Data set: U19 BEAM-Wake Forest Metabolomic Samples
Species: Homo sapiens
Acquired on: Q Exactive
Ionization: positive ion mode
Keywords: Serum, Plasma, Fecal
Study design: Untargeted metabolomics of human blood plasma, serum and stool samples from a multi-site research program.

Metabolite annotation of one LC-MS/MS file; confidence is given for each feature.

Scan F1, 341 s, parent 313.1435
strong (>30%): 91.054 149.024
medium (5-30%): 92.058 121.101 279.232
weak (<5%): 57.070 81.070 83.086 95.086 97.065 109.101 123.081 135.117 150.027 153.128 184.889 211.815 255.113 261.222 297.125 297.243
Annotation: Benzyl butyl phthalate, CCCCOC(=O)c1ccccc1C(=O)OCc1ccccc1 or a close isomer (C19H20O4, [M+H]+). Class: Benzene and substituted derivatives.
Peaks: 91.054 = C7H7+; 95.086 = C7H11+; 121.101 = C9H13+; 149.024 = C8H5O3+
Candidates for C19H20O4 [M+H]+, with the chance of each: Benzyl butyl phthalate, CCCCOC(=O)c1ccccc1C(=O)OCc1ccccc1: 0.90; none of these: 0.10

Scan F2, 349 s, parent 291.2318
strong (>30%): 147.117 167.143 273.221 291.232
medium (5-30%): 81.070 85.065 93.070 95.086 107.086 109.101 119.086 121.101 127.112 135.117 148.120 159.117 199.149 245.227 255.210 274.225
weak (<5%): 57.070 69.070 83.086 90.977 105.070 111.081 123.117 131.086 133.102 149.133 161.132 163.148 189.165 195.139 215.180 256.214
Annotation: Composition C19H31O2+; not identified further.
Peaks: 57.070 = C4H9+; 81.070 = C6H9+; 83.086 = C6H11+; 85.065 = C5H9O+; 93.070 = C7H9+; 95.086 = C7H11+; 105.070 = C8H9+; 107.086 = C8H11+; 109.101 = C8H13+; 119.086 = C9H11+; 121.101 = C9H13+; 127.112 = C8H15O+; 135.117 = C10H15+; 147.117 = C11H15+; 149.133 = C11H17+; 159.117 = C12H15+; 167.143 = C11H19O+; 215.180 = C16H23+ loss of C3H8O2; 245.227 = C18H29+ loss of CH2O2; 255.210 = C19H27+ loss of 2 H2O; 273.221 = C19H29O+ loss of H2O; 291.232 = C19H31O2+ precursor

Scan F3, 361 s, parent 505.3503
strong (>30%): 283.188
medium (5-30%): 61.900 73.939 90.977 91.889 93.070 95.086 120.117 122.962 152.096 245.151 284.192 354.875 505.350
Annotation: Ion C28H50NaO6+, likely [M+Na]+ of C28H50O6; structure open. This ion alone may not settle the call.
Peaks: 93.070 = C7H9+; 95.086 = C7H11+; 245.151 = C14H22NaO2+; 283.188 = C14H28NaO4+; 505.350 = C28H50NaO6+ precursor

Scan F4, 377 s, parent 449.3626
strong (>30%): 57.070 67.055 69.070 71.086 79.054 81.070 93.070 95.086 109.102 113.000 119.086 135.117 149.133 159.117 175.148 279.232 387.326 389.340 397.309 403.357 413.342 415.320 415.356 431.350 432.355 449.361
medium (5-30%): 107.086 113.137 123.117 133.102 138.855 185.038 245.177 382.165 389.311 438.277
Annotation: Composition C28H49O4+; not identified further.
Peaks: 57.070 = C4H9+; 67.055 = C5H7+; 69.070 = C5H9+; 71.086 = C5H11+; 79.054 = C6H7+; 81.070 = C6H9+; 93.070 = C7H9+; 95.086 = C7H11+; 107.086 = C8H11+; 109.102 = C8H13+; 119.086 = C9H11+; 123.117 = C9H15+; 133.102 = C10H13+; 135.117 = C10H15+; 149.133 = C11H17+; 159.117 = C12H15+; 175.148 = C13H19+; 279.232 = C18H31O2+; 387.326 = C26H43O2+ loss of C2H6O2; 397.309 = C27H41O2+ loss of CH8O2; 403.357 = C27H47O2+ loss of CH2O2; 413.342 = C28H45O2+ loss of 2 H2O; 415.320 = C27H43O3+ loss of CH6O; 449.361 = C28H49O4+ precursor

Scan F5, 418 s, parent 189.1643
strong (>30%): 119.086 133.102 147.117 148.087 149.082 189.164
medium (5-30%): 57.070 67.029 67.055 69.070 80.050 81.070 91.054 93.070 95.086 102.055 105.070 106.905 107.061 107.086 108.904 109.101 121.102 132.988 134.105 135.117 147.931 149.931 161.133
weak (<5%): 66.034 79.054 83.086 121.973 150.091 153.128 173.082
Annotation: Composition C14H21+; not identified further.
Peaks: 57.070 = C4H9+; 67.055 = C5H7+; 69.070 = C5H9+; 79.054 = C6H7+; 81.070 = C6H9+; 83.086 = C6H11+; 91.054 = C7H7+ loss of C7H14; 93.070 = C7H9+ loss of C7H12; 95.086 = C7H11+ loss of C7H10; 105.070 = C8H9+ loss of C6H12; 107.086 = C8H11+ loss of C6H10; 109.101 = C8H13+ loss of C6H8; 119.086 = C9H11+ loss of C5H10; 121.102 = C9H13+ loss of C5H8; 133.102 = C10H13+ loss of C4H8; 135.117 = C10H15+ loss of C4H6; 147.117 = C11H15+ loss of C3H6; 161.133 = C12H17+ loss of C2H4; 189.164 = C14H21+ precursor
